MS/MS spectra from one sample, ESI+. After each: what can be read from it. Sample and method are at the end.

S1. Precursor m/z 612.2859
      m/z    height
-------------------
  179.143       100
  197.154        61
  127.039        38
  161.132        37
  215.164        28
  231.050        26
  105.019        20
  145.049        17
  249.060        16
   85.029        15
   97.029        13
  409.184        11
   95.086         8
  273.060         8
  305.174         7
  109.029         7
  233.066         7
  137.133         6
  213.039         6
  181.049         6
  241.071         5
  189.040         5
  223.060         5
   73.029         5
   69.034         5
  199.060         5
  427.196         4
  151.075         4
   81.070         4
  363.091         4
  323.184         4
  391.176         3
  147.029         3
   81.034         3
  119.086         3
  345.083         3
Fragments: 197.154 C12H21O2+, 179.143 C12H19O+, 127.039 C6H7O3+. Ion C26H46NO15+, likely [M+NH4]+ of C26H42O15; structure open. Estimated probability 0.99. RT = 322 s

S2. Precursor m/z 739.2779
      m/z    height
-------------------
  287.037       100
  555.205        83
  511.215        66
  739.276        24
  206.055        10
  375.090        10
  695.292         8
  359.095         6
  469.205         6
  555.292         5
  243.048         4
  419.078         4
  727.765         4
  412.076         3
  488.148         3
Ion C33H48NaO17+, likely [M+Na]+ of C33H48O17; structure open. This ion alone may not settle the call. Estimated probability 0.90. RT = 323 s

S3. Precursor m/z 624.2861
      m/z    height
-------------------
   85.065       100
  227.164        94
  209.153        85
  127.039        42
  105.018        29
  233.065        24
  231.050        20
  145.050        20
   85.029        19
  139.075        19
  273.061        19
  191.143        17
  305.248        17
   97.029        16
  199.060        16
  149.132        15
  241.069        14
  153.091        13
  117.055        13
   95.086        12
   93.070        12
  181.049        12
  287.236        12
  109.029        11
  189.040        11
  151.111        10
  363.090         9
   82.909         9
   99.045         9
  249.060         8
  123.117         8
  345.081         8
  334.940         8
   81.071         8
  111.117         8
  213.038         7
Peaks explained: 227.164 C13H23O3+, 209.153 C13H21O2+, 127.039 C6H7O3+, 85.065 C5H9O+. Ion C27H46NO15+, likely [M+NH4]+ of C27H42O15; structure open. Estimated probability 0.75. RT = 323 s.
Structure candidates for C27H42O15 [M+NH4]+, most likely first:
- 0.14 CC(CCC1C(CO)=CC(=O)CC1(C)C)OC1OC(COC(=O)CC(=O)O)C(O)C(O)C1OC1OCC(O)(CO)C1O
- 0.86 none of these

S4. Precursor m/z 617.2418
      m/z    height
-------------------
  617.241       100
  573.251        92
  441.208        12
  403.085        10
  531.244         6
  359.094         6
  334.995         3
Ion C26H42NaO15+, likely [M+Na]+ of C26H42O15; structure open. This ion alone may not settle the call. Estimated probability 0.92. RT = 323 s

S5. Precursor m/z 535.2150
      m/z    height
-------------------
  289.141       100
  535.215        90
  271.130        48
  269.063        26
Assigned ions: 289.141 C15H22NaO4+, 271.130 C15H20NaO3+. Ion C25H36NaO11+, likely [M+Na]+ of C25H36O11; structure open. Estimated probability 0.95. RT = 326 s

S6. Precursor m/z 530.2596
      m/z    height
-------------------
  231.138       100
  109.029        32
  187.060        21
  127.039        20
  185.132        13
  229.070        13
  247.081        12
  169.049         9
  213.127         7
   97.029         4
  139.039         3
Assigned ions: 231.138 C15H19O2+, 187.060 C8H11O5+, 109.029 C6H5O2+. Ion C25H40NO11+, likely [M+NH4]+ of C25H36O11; structure open. Likely class: Prenol lipids. Estimated probability 0.99. RT = 326 s

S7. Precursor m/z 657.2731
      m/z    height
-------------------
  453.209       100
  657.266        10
Ion C29H46NaO15+, likely [M+Na]+ of C29H46O15; structure open. This ion alone may not settle the call. Estimated probability 0.91. RT = 329 s

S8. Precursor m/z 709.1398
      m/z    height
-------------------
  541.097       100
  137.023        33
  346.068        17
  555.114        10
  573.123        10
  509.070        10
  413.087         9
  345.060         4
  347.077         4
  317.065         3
Assigned ions: 541.097 C26H21O13+, 137.023 C7H5O3+. Precursor ion composition C34H29O17+; no structure assigned. RT = 333 s

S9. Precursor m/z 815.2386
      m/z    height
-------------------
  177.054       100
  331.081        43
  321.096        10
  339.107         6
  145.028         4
Fragments: 339.107 C16H19O8+, 331.081 C17H15O7+, 321.096 C16H17O7+, 177.054 C10H9O3+. Composition C39H43O19+; not identified further. Likely class: Flavonoids. Estimated probability 1.00. RT = 337 s

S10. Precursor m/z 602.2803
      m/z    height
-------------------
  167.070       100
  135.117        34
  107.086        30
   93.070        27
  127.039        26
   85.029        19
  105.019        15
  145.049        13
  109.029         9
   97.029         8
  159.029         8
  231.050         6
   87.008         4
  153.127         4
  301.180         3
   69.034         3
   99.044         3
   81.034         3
Assigned ions: 167.070 C9H11O3+, 135.117 C10H15+, 107.086 C8H11+. Ion C28H44NO13+, likely [M+NH4]+ of C28H40O13; structure open. Likely class: Prenol lipids. Estimated probability 0.94. RT = 337 s

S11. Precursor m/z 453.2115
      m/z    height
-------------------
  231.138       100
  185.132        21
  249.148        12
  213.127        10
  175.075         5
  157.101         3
Composition C23H33O9+; not identified further. Estimated probability 0.97. RT = 338 s

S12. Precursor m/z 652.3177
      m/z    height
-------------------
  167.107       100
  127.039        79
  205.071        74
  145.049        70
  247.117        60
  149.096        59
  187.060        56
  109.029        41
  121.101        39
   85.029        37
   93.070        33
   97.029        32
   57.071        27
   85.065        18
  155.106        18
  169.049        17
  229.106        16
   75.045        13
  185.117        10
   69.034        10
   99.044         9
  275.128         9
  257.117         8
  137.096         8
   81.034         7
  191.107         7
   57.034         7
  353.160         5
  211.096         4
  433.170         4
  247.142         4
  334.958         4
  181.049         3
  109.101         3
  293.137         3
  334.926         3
Fragment formulas: 167.107 C10H15O2+, 127.039 C6H7O3+. Ion C29H50NO15+, likely [M+NH4]+ of C29H46O15; structure open. Likely class: Saccharolipids. Estimated probability 0.98. RT = 340 s

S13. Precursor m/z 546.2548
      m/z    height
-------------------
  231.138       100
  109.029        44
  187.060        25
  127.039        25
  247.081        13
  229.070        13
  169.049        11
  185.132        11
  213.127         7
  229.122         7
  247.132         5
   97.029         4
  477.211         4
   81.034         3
Ion C25H40NO12+, likely [M+NH4]+ of C25H36O12; structure open. Likely class: Prenol lipids. Estimated probability 1.00. RT = 342 s

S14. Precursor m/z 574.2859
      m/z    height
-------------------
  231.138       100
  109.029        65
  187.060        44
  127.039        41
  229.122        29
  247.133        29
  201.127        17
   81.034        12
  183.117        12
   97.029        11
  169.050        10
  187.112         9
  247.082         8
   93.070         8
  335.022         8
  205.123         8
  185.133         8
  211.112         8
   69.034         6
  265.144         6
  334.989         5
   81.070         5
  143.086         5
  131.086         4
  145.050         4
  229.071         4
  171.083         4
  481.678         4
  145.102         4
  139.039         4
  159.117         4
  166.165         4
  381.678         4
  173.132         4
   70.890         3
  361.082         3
Fragment formulas: 231.138 C15H19O2+, 109.029 C6H5O2+. Ion C27H44NO12+, likely [M+NH4]+ of C27H40O12; structure open. Estimated probability 0.98. RT = 342 s

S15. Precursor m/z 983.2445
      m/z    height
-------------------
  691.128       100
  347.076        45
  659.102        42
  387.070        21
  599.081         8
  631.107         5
Unassigned. RT = 343 s

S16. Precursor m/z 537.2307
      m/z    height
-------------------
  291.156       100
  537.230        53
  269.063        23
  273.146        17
Main product ions: 291.156 C15H24NaO4+, 273.146 C15H22NaO3+, 269.063 C10H14NaO7+. Ion C25H38NaO11+, likely [M+Na]+ of C25H38O11; structure open. Estimated probability 0.99. RT = 344 s

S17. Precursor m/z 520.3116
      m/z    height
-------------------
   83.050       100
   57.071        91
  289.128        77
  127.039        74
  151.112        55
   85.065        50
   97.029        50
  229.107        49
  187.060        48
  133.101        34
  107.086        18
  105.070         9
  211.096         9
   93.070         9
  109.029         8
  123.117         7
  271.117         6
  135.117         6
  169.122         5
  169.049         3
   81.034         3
Fragment formulas: 83.050 C5H7O+, 57.071 C4H9+. Ion C25H46NO10+, likely [M+NH4]+ of C25H42O10; structure open. Estimated probability 1.00. RT = 346 s

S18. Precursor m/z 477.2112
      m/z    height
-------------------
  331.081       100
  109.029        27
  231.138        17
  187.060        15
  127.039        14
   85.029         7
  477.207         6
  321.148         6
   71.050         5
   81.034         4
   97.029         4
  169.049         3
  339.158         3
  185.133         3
Best ion formula, uncertain: C25H33O9+. Estimated probability 0.51. RT = 346 s

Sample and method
Source: Tetraneuris herbacea
Acquired on: Orbitrap Fusion
Sample: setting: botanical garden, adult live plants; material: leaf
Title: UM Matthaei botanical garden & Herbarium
